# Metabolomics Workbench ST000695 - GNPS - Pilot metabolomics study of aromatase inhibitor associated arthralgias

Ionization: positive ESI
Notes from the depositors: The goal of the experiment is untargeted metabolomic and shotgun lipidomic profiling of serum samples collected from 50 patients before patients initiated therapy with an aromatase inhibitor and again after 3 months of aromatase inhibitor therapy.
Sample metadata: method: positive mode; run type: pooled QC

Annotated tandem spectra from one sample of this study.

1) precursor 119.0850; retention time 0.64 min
50.019:6
51.027:9
62.023:2
62.934:4
65.040:7 <C5H5+>
77.039:26 <C6H5+>
78.048:10 <C6H6+•>
79.055:5 <C6H7+>
91.055:43 <C7H7+>
102.047:2
103.056:19
104.063:18
115.055:9
116.065:2
117.069:14
119.086:100 <C9H11+ precursor>
Call: The ion is C9H11+. Class: Benzene and substituted derivatives.

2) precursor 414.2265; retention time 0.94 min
91.055:2
107.086:6 <C8H11+>
119.085:88 <C9H11+>
129.053:4
133.064:7 <C9H9O+>
135.080:22 <C9H11O+>
157.102:2
159.116:3
199.112:4
207.101:5 <C12H15O3+>
217.122:4
247.132:5 <C15H19O3+>
263.127:24 <C15H19O4+>
313.120:4
369.185:3
397.201:100 <C24H29O5+>
414.231:41 <C24H32NO5+ precursor>
Call: The ion is C24H32NO5+.

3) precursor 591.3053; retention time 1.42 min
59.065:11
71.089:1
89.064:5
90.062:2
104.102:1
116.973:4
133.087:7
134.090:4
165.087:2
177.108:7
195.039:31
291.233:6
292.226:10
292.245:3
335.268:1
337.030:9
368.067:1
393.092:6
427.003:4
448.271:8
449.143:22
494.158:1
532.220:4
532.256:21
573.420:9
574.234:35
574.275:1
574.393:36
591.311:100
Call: No annotation.

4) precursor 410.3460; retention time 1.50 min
57.073:2
59.067:7
71.086:4
87.048:3
89.061:16
91.077:3
115.075:13 <C6H11O2+>
121.030:3
133.088:23
147.113:3
149.023:85
151.094:5
167.033:9
167.041:15
177.117:6
239.148:100 <C10H23O6+>
279.166:15
350.165:9
357.275:6
375.285:9
393.226:30
393.276:6
393.322:74 <C21H45O6+>
393.357:5
410.348:95 <C21H48NO6+ precursor>
Call: The ion is C21H48NO6+. Class: Organooxygen compounds.

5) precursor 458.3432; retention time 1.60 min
71.087:2
85.103:3
89.061:4
119.086:4
121.064:8 <C8H9O+>
133.085:8
165.091:8 <C10H13O2+>
177.116:2
199.170:4 <C12H23O2+>
209.116:5 <C12H17O3+>
217.176:2
217.189:2
227.127:2
247.204:7 <C17H27O+>
271.151:2
291.232:13
315.178:56
335.254:3
387.313:2
400.337:7
405.323:2
413.220:3
441.222:3
441.319:95 <C25H45O6+>
458.346:100 <C25H48NO6+ precursor>
Call: Likely formula C25H44O6 ([M+NH4]+, ion C25H48NO6+). Class: Benzene and substituted derivatives.
Chance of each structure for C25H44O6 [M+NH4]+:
CCCCCCC(C)(C)c1ccc(OCCOCCOCCOCCOCCO)cc1 50%
CCCCCCCCCc1ccc(OCCOCCOCCOCCOCCO)cc1 6%
CCC(C)CCC(CC)c1ccc(OCCOCCOCCOCCOCCO)cc1 4%
CCCCCC(C)(CC)c1ccc(OCCOCCOCCOCCOCCO)cc1 4%
something else 36%

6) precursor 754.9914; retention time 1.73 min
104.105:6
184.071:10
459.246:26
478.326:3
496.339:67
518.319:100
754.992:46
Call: No confident match or formula.

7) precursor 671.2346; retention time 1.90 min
59.065:3
116.967:8
133.087:4
134.980:4
195.035:100
530.824:21
611.185:58 <C32H30F3N2O5S+>
671.227:38
Call: C35H38F3N2O6S+ fits the precursor and fragments; [M+H]+ of C35H37F3N2O6S. Structure not assigned.

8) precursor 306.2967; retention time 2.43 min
89.061:30
107.071:100 <C4H11O3+>
113.062:4
219.172:2
289.275:58 <C17H37O3+>
306.298:19 <C17H40NO3+ precursor>
Call: Likely formula C17H36O3 ([M+NH4]+, ion C17H40NO3+). Class: Organooxygen compounds.
Chance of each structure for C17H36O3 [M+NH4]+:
2-(2-tridecoxyethoxy)ethanol, CCCCCCCCCCCCCOCCOCCO 44%
2-[2-(11-methyldodecoxy)ethoxy]ethanol, CC(C)CCCCCCCCCCOCCOCCO 3%
something else 53%

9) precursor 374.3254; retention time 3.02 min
55.058:3
57.072:2
69.074:3
81.072:3
83.088:5
93.071:2
95.089:5
97.102:3
109.102:4 <C8H13+>
111.119:3
121.102:8 <C9H13+>
123.114:2
135.117:10 <C10H15+>
149.133:3
151.148:3
163.149:5 <C12H19+>
165.162:6
177.163:2
205.197:3
247.242:30 <C18H31+>
265.252:69 <C18H33O+>
283.260:10
326.343:3
339.289:90 <C21H39O3+>
357.114:3
357.300:100 <C21H41O4+>
374.322:25 <C21H44NO4+ precursor>
Call: Lipid MG 18:1 (C21H40O4, [M+NH4]+); chains and positions are not fixed.

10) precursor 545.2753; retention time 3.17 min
165.027:6
183.041:16 <C10H6F3+>
229.002:30
321.234:2
379.108:14 <C22H14F3N2O+>
435.170:100 <C26H22F3N2O+>
545.279:40 <C34H36F3N2O+ precursor>
Call: Ion C34H36F3N2O+; neutral C34H35F3N2O, RDBE 17; structure open.

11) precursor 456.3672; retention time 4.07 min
57.075:3
69.072:2
71.087:2
95.087:2
97.104:3
111.115:4
119.082:2
121.101:2
123.117:2
127.077:4
135.116:3
149.134:3
163.147:2
175.144:3
177.162:2
179.144:2
267.231:2
289.292:3
315.306:13 <C23H39+>
333.315:34 <C23H41O+>
335.337:3
343.298:7 <C24H39O+>
351.327:44 <C23H43O2+>
361.309:10 <C24H41O2+>
377.339:6 <C25H45O2+>
379.319:8 <C24H43O3+>
395.351:11 <C25H47O3+>
421.323:7
439.340:100 <C26H47O5+>
456.366:38 <C26H50NO5+ precursor>
Call: Likely formula C26H46O5 ([M+NH4]+, ion C26H50NO5+). Class: Fatty Acyls.
Chance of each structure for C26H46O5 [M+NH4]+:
CCCCCCCCCCCCCCCCCC=C1CC(CO)(COC(C)=O)OC1=O 46%
something else 54%

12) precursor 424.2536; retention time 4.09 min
57.073:4
71.087:5
78.969:4
108.978:5 <C2H5OS2+>
136.972:78 <C3H5O2S2+>
149.025:3
164.967:68 <C4H5O3S2+>
182.978:100 <C4H7O4S2+>
230.242:2
239.150:7
277.091:2
295.104:51 <C12H23O4S2+>
407.229:91 <C20H39O4S2+>
407.286:3
407.343:8
424.256:14 <C20H42NO4S2+ precursor>
Call: Likely formula C20H38O4S2 ([M+NH4]+, ion C20H42NO4S2+).
Chance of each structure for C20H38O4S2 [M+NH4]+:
CCCCC(CC)COC(=O)CSSCC(=O)OCC(CC)CCCC 29%
CC(C)CCCCCOC(=O)CSSCC(=O)OCCCCCC(C)C 14%
octyl 2-[(2-octoxy-2-oxoethyl)disulfanyl]acetate, CCCCCCCCOC(=O)CSSCC(=O)OCCCCCCCC 7%
CCCCC(C)CCOC(=O)CSSCC(=O)OCCC(C)CCCC 4%
CC(C)CCC(C)COC(=O)CSSCC(=O)OCC(C)CCC(C)C 3%
something else 43%

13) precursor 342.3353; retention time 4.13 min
57.073:5
69.071:3
71.087:6
81.073:5
83.085:3
85.104:4
121.099:4
123.119:3
129.090:6 <C7H13O2+>
135.117:6 <C10H15+>
139.110:4
149.131:4
153.127:5 <C10H17O+>
157.120:5
163.150:10
171.141:10
177.166:3
181.160:5 <C12H21O+>
185.154:6 <C11H21O2+>
195.040:3
195.173:4
199.170:10 <C12H23O2+>
205.194:3
213.186:10 <C13H25O2+>
219.214:4
223.203:5
227.206:8
241.211:12
251.240:4
255.232:12 <C16H31O2+>
269.247:10 <C17H33O2+>
289.288:11 <C21H37+>
301.076:4
307.299:20 <C21H39O+>
325.310:100 <C21H41O2+>
342.339:33 <C21H44NO2+ precursor>
Call: The ion is C21H44NO2+.
Chance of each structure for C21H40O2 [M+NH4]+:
10-[(1R,2S)-2-octylcyclopropyl]decanoic acid, CCCCCCCCC1CC1CCCCCCCCCC(=O)O 10%
something else 90%

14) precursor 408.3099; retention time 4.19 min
71.087:2
113.133:3
149.024:100 <C8H5O3+>
167.034:14 <C8H7O4+>
261.146:3
279.157:9 <C16H23O4+>
391.283:39 <C24H39O4+>
Call: Likely formula C24H38O4 ([M+NH4]+, ion C24H42NO4+). Class: Benzene and substituted derivatives.
Chance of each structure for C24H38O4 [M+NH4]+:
Bis(2-ethylhexyl) terephthalate, CCCCC(CC)COC(=O)c1ccc(C(=O)OCC(CC)CCCC)cc1 43%
bis(2-ethylhexyl) benzene-1,3-dicarboxylate, CCCCC(CC)COC(=O)c1cccc(C(=O)OCC(CC)CCCC)c1 5%
something else 52%

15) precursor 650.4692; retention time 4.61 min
149.025:1
184.074:36 <C5H15NO4P+>
202.067:1
205.081:2
220.081:4
312.335:1
313.141:5
313.227:1
313.326:4
399.145:3
513.458:1
528.193:1
590.283:2
590.312:3
605.314:27
633.263:1
633.320:12
633.380:1
650.474:100 <C34H69NO8P+ precursor>
Call: [M+H]+ of PC 26:0, C34H68NO8P (rule-based lipid annotation). Sum composition; the individual chains are not resolved.

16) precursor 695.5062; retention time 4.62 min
59.063:1
146.979:1
338.346:1
358.303:1
472.438:1
512.442:19 <C32H59NNaO2+>
580.526:2
636.434:25 <C34H64NNaO6P+>
695.506:100 <C37H73N2NaO6P+ precursor>
Call: Likely formula C37H73N2O6P ([M+Na]+, ion C37H73N2NaO6P+). Class: Sphingolipids.

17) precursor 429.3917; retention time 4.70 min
57.072:3
59.062:3
67.056:9
69.074:2
81.071:3
95.087:2
109.102:79 <C8H13+>
127.112:15 <C8H15O+>
165.094:4
180.998:4
195.036:3
196.994:3
249.059:5
267.268:6 <C18H35O+>
371.052:5
383.327:3
393.370:47 <C26H49O2+>
411.382:100 <C26H51O3+>
Call: Likely formula C26H52O4 ([M+H]+, ion C26H53O4+). Class: Fatty Acyls.

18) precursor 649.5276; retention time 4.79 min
184.073:56 <C5H15NO4P+>
215.142:1
223.063:2
224.061:7
272.214:5
273.214:1
279.120:4
280.117:6
281.121:1
336.160:2
336.184:3
434.146:3
454.124:15
455.121:11
510.188:26
511.183:25
511.205:4
567.232:15
623.308:17
623.329:7
649.519:100
Call: SM 30:0;O2, C35H73N2O6P, [M+H]+; sphingomyelin by its class-specific fragments.
